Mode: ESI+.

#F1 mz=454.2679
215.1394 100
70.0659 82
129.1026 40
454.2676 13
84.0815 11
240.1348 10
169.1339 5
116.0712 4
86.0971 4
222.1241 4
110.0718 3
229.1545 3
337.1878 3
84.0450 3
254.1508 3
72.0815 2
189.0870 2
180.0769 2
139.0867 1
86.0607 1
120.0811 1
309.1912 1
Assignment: The ion is C21H36N5O6+. Confidence 0.99. Retention time: 70 s.
Peak formulas, by exact mass: 70.0659 C4H8N+; 84.0815 C5H10N+; 86.0971 C5H12N+; 116.0712 C5H10NO2+; 129.1026 C6H13N2O+; 169.1339 C9H17N2O+; 215.1394 C10H19N2O3+; 240.1348 C11H18N3O3+; 454.2676 precursor

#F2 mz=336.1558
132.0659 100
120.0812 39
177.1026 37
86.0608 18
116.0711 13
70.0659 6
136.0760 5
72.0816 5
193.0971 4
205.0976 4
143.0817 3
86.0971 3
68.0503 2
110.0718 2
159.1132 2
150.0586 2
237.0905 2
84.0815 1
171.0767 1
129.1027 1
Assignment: Likely formula C16H21N3O5 ([M+H]+, ion C16H22N3O5+). Confidence 0.98. Retention time: 79 s.
Peak formulas, by exact mass: 70.0659 C4H8N+; 72.0816 C4H10N+; 86.0608 C4H8NO+; 116.0711 C5H10NO2+; 120.0812 C8H10N+; 132.0659 C5H10NO3+; 136.0760 C8H10NO+; 177.1026 C10H13N2O+; 193.0971 C10H13N2O2+
Structure candidates for C16H21N3O5 [M+H]+, most likely first: NCC(=O)NC(Cc1ccccc1)C(=O)N1CC(O)CC1C(=O)O (in silico), p=13%; NC(Cc1ccccc1)C(=O)NCC(=O)N1CC(O)CC1C(=O)O (in silico), p=8%; not listed, p=79%

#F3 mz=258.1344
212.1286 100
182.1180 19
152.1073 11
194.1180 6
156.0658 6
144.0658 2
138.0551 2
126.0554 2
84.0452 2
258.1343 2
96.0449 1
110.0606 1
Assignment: Likely formula C12H19NO5 ([M+H]+, ion C12H20NO5+). Class: Carboxylic acids and derivatives. Confidence 0.93. Retention time: 286 s.
Peak formulas, by exact mass: 152.1073 C9H14NO+; 156.0658 C7H10NO3+; 182.1180 C10H16NO2+ (C2H4O3 lost); 194.1180 C11H16NO2+ (CH2O2 + H2O lost); 212.1286 C11H18NO3+ (CH2O2 lost); 258.1343 precursor

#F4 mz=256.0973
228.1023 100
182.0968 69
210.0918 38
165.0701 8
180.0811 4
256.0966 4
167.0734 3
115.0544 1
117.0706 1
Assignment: Likely formula C15H13NO3 ([M+H]+, ion C15H14NO3+). Confidence 0.80. Retention time: 407 s.
Peak formulas, by exact mass: 165.0701 C13H9+ (C2H5NO3 lost); 180.0811 C13H10N+ (C2H4O3 lost); 182.0968 C13H12N+ (C2H2O3 lost); 210.0918 C14H12NO+ (CH2O2 lost); 228.1023 C14H14NO2+ (CO lost); 256.0966 precursor
Structure candidates for C15H13NO3 [M+H]+, most likely first: O=Cc1ccc2n1C(Cc1ccccc1)C(=O)OC2, p=31%; not listed, p=69%

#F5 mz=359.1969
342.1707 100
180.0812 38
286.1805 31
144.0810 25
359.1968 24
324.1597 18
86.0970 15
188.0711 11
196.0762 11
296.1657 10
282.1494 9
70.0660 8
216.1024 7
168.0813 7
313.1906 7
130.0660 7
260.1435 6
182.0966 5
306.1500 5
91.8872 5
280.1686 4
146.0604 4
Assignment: Likely formula C20H26N2O4 ([M+H]+, ion C20H27N2O4+). Confidence 0.76. Retention time: 386 s.
Peak formulas, by exact mass: 70.0660 C4H8N+; 86.0970 C5H12N+; 130.0660 C9H8N+; 144.0810 C10H10N+; 168.0813 C12H10N+; 180.0812 C13H10N+; 182.0966 C13H12N+; 188.0711 C11H10NO2+; 196.0762 C13H10NO+; 216.1024 C13H14NO2+; 260.1435 C19H18N+ (CH9NO4 lost); 282.1494 C18H20NO2+ (C2H7NO2 lost); 286.1805 C18H24NO2+ (C2H3NO2 lost); 296.1657 C19H22NO2+ (CH5NO2 lost); 306.1500 C20H20NO2+ (2 H2O + NH3 lost); 324.1597 C20H22NO3+ (H2O + NH3 lost); 342.1707 C20H24NO4+ (NH3 lost); 359.1968 precursor
Structure candidates for C20H26N2O4 [M+H]+, most likely first: O=C(O)CCCCCCCC1NC(C(=O)O)Cc2c1[nH]c1ccccc21 (in silico), p=15%; not listed, p=85%

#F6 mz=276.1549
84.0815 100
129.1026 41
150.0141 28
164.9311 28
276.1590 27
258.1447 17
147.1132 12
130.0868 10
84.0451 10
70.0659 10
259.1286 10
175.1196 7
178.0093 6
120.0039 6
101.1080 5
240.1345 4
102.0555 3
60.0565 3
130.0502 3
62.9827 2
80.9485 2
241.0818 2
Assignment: Likely formula C11H21N3O5 ([M+H]+, ion C11H22N3O5+). Confidence 0.95. Retention time: 37 s.
Peak formulas, by exact mass: 70.0659 C4H8N+; 84.0451 C4H6NO+; 84.0815 C5H10N+; 101.1080 C5H13N2+; 129.1026 C6H13N2O+; 130.0868 C6H12NO2+; 147.1132 C6H15N2O2+; 240.1345 C11H18N3O3+ (2 H2O lost); 258.1447 C11H20N3O4+ (H2O lost); 259.1286 C11H19N2O5+ (NH3 lost); 276.1590 precursor
Structure candidates for C11H21N3O5 [M+H]+, most likely first: H-Glu-Lys-OH, NCCCCC(NC(=O)C(N)CCC(=O)O)C(=O)O, p=44%; gamma-Glutamyllysine, NCCCCC(NC(=O)CCC(N)C(=O)O)C(=O)O, p=20%; lysylglutamic acid, NCCCCC(N)C(=O)NC(CCC(=O)O)C(=O)O, p=11%; not listed, p=25%

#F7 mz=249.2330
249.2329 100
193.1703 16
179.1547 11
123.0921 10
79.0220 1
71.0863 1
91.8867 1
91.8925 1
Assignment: Likely formula C16H28N2 ([M+H]+, ion C16H29N2+). Confidence 0.82. Retention time: 383 s.
Peak formulas, by exact mass: 71.0863 C5H11+; 123.0921 C7H11N2+; 179.1547 C11H19N2+ (C5H10 lost); 193.1703 C12H21N2+ (C4H8 lost); 249.2329 precursor

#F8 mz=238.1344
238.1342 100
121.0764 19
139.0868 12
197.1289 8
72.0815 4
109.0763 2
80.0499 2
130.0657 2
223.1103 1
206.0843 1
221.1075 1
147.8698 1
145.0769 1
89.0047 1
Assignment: Likely formula C15H15N3 ([M+H]+, ion C15H16N3+). Confidence 0.96. Retention time: 478 s.
Peak formulas, by exact mass: 72.0815 C4H10N+; 80.0499 C5H6N+; 109.0763 C6H9N2+; 121.0764 C7H9N2+; 130.0657 C9H8N+; 221.1075 C15H13N2+ (NH3 lost); 238.1342 precursor
Structure candidates for C15H15N3 [M+H]+, most likely first: Cc1cnc(Cc2c[nH]c3ccccc23)c(C)n1 (in silico), p=8%; Cc1cnc(C)c(Cc2c[nH]c3ccccc23)n1 (in silico), p=7%; not listed, p=85%

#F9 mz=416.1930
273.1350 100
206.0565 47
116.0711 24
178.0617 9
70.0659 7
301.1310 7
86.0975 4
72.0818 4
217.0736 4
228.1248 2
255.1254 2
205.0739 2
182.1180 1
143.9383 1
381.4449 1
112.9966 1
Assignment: Likely formula C20H25N5O5 ([M+H]+, ion C20H26N5O5+). Confidence 0.97. Retention time: 415 s.
Peak formulas, by exact mass: 70.0659 C4H8N+; 86.0975 C5H12N+; 116.0711 C5H10NO2+; 178.0617 C8H8N3O2+; 206.0565 C9H8N3O3+; 273.1350 C14H17N4O2+; 301.1310 C15H17N4O3+

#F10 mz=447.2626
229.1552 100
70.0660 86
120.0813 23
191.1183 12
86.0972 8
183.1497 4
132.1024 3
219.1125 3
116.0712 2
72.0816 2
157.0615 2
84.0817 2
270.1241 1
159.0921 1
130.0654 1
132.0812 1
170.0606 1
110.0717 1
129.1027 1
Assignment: Likely formula C23H34N4O5 ([M+H]+, ion C23H35N4O5+). Confidence 0.93. Retention time: 302 s.
Peak formulas, by exact mass: 70.0660 C4H8N+; 86.0972 C5H12N+; 120.0813 C8H10N+; 183.1497 C10H19N2O+; 191.1183 C11H15N2O+; 229.1552 C11H21N2O3+

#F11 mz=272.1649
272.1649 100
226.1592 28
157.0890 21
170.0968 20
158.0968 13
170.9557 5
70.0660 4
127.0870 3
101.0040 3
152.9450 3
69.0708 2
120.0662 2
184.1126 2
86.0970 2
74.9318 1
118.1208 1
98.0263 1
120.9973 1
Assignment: Likely formula C17H21NO2 ([M+H]+, ion C17H22NO2+). Confidence 0.98. Retention time: 655 s.
Peak formulas, by exact mass: 69.0708 C5H9+; 70.0660 C4H8N+; 86.0970 C5H12N+; 157.0890 C11H11N+•; 158.0968 C11H12N+; 170.0968 C12H12N+; 184.1126 C13H14N+ (C4H8O2 lost); 226.1592 C16H20N+ (CH2O2 lost); 272.1649 precursor

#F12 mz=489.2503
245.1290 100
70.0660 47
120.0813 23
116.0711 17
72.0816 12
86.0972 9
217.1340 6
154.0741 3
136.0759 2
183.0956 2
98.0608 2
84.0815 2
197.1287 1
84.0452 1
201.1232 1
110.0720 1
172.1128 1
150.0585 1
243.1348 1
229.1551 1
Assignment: The ion is C28H33N4O4+. Confidence 1.00. Retention time: 309 s.
Peak formulas, by exact mass: 70.0660 C4H8N+; 72.0816 C4H10N+; 86.0972 C5H12N+; 116.0711 C5H10NO2+; 120.0813 C8H10N+; 217.1340 C13H17N2O+; 245.1290 C14H17N2O2+

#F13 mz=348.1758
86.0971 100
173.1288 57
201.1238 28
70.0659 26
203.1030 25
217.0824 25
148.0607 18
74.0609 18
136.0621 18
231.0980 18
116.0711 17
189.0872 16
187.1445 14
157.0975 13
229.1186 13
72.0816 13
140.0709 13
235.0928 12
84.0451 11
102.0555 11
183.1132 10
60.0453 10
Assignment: Likely formula C14H25N3O7 ([M+H]+, ion C14H26N3O7+). Confidence 0.98. Retention time: 59 s.
Peak formulas, by exact mass: 60.0453 C2H6NO+; 70.0659 C4H8N+; 72.0816 C4H10N+; 74.0609 C3H8NO+; 84.0451 C4H6NO+; 86.0971 C5H12N+; 102.0555 C4H8NO2+; 116.0711 C5H10NO2+; 140.0709 C7H10NO2+; 148.0607 C5H10NO4+; 157.0975 C7H13N2O2+; 173.1288 C8H17N2O2+; 183.1132 C9H15N2O2+; 187.1445 C9H19N2O2+; 189.0872 C7H13N2O4+; 201.1238 C9H17N2O3+; 203.1030 C8H15N2O4+; 217.0824 C8H13N2O5+; 229.1186 C10H17N2O4+; 231.0980 C9H15N2O5+; 235.0928 C8H15N2O6+
Structure candidates for C14H25N3O7 [M+H]+, most likely first: Leu-Ser-Glu, CC(C)CC(N)C(=O)NC(CO)C(=O)NC(CCC(=O)O)C(=O)O, p=14%; not listed, p=86%

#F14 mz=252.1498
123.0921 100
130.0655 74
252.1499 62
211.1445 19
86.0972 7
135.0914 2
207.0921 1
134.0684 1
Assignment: Likely formula C16H17N3 ([M+H]+, ion C16H18N3+). Confidence 0.99. Retention time: 515 s.
Peak formulas, by exact mass: 86.0972 C5H12N+; 123.0921 C7H11N2+; 130.0655 C9H8N+; 252.1499 precursor

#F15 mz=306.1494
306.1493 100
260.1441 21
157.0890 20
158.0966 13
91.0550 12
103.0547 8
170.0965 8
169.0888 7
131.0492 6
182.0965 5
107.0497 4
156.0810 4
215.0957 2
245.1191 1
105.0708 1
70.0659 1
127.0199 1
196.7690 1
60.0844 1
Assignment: Likely formula C20H19NO2 ([M+H]+, ion C20H20NO2+). Confidence 0.98. Retention time: 650 s.
Peak formulas, by exact mass: 70.0659 C4H8N+; 91.0550 C7H7+; 103.0547 C8H7+; 105.0708 C8H9+; 107.0497 C7H7O+; 131.0492 C9H7O+; 156.0810 C11H10N+; 157.0890 C11H11N+•; 158.0966 C11H12N+; 169.0888 C12H11N+•; 170.0965 C12H12N+; 182.0965 C13H12N+; 260.1441 C19H18N+ (CH2O2 lost); 306.1493 precursor
Structure candidates for C20H19NO2 [M+H]+, most likely first: 2-(2-methyl-5-phenylpyrrol-1-yl)-3-phenylpropanoic acid, Cc1ccc(-c2ccccc2)n1C(Cc1ccccc1)C(=O)O, p=45%; not listed, p=55%

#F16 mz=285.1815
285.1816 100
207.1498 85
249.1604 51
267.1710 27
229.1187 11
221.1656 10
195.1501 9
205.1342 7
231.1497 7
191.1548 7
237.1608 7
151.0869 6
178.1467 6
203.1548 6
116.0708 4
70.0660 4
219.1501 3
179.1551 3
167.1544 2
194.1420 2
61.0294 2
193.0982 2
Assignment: Likely formula C14H24N2O4 ([M+H]+, ion C14H25N2O4+). Confidence 0.99. Retention time: 346 s.
Peak formulas, by exact mass: 70.0660 C4H8N+; 116.0708 C5H10NO2+; 151.0869 C8H11N2O+; 191.1548 C12H19N2+ (C2H6O4 lost); 195.1501 C11H19N2O+ (C3H6O3 lost); 203.1548 C13H19N2+ (CH6O4 lost); 205.1342 C12H17N2O+ (C2H8O3 lost); 207.1498 C12H19N2O+ (C2H6O3 lost); 221.1656 C13H21N2O+ (CH2O2 + H2O lost); 229.1187 C10H17N2O4+ (C4H8 lost); 231.1497 C14H19N2O+ (3 H2O lost); 237.1608 C13H21N2O2+ (CH4O2 lost); 249.1604 C14H21N2O2+ (2 H2O lost); 267.1710 C14H23N2O3+ (H2O lost); 285.1816 precursor

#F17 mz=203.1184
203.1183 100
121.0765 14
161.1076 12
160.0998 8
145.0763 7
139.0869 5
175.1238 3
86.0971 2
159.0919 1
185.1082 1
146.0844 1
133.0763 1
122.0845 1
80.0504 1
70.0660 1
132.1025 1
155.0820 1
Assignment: The ion is C12H15N2O+. Confidence 0.99. Retention time: 463 s.
Peak formulas, by exact mass: 70.0660 C4H8N+; 80.0504 C5H6N+; 121.0765 C7H9N2+ (C5H6O lost); 133.0763 C8H9N2+ (C4H6O lost); 139.0869 C7H11N2O+ (C5H4 lost); 145.0763 C9H9N2+ (C3H6O lost); 146.0844 C9H10N2+•; 159.0919 C10H11N2+ (C2H4O lost); 160.0998 C10H12N2+•; 161.1076 C10H13N2+ (C2H2O lost); 175.1238 C11H15N2+ (CO lost); 185.1082 C12H13N2+ (H2O lost); 203.1183 precursor

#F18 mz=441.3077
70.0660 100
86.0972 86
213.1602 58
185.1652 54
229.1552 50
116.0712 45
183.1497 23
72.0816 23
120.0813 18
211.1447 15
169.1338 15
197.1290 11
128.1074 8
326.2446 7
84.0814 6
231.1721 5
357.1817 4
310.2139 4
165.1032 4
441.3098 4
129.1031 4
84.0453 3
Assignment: Likely formula C22H40N4O5 ([M+H]+, ion C22H41N4O5+). Confidence 0.97. Retention time: 301 s.
Peak formulas, by exact mass: 70.0660 C4H8N+; 72.0816 C4H10N+; 84.0814 C5H10N+; 86.0972 C5H12N+; 116.0712 C5H10NO2+; 120.0813 C8H10N+; 128.1074 C7H14NO+; 169.1338 C9H17N2O+; 183.1497 C10H19N2O+; 185.1652 C10H21N2O+; 197.1290 C10H17N2O2+; 211.1447 C11H19N2O2+; 213.1602 C11H21N2O2+; 229.1552 C11H21N2O3+; 310.2139 C16H28N3O3+; 326.2446 C17H32N3O3+; 441.3098 precursor

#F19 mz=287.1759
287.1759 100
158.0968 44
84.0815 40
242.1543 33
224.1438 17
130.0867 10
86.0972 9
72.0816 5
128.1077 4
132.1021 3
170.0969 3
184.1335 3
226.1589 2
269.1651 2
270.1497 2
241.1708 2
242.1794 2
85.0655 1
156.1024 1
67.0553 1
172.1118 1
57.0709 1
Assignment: Ion formula probably C17H23N2O2+. Confidence 0.53. Retention time: 411 s.
Peak formulas, by exact mass: 72.0816 C4H10N+; 84.0815 C5H10N+; 86.0972 C5H12N+; 128.1077 C7H14NO+; 130.0867 C6H12NO2+; 132.1021 C6H14NO2+; 158.0968 C11H12N+; 170.0969 C12H12N+; 184.1335 C10H18NO2+; 224.1438 C16H18N+ (CH5NO2 lost); 226.1589 C16H20N+ (CH3NO2 lost); 242.1543 C16H20NO+ (CH3NO lost); 287.1759 precursor

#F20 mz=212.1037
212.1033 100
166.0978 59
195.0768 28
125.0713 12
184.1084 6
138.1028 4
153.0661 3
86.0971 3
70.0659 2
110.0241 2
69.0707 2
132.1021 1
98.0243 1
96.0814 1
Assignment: Likely formula C9H13N3O3 ([M+H]+, ion C9H14N3O3+). Confidence 0.72. Retention time: 58 s.
Peak formulas, by exact mass: 70.0659 C4H8N+; 86.0971 C5H12N+; 125.0713 C6H9N2O+ (C3H5NO2 lost); 138.1028 C7H12N3+ (C2H2O3 lost); 153.0661 C7H9N2O2+ (C2H5NO lost); 166.0978 C8H12N3O+ (CH2O2 lost); 184.1084 C8H14N3O2+ (CO lost); 195.0768 C9H11N2O3+ (NH3 lost); 212.1033 precursor

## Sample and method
Source: Bacteroides thetaiotaomicron
Acquired on: Q Exactive
Strain: VPI-5482
Method: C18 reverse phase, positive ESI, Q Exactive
Extract: methanol-water 1:1
Time: 24 h
Treatment: no chemical mixture (control)
Title: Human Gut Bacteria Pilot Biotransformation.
Keywords: biotransformation, hamburger
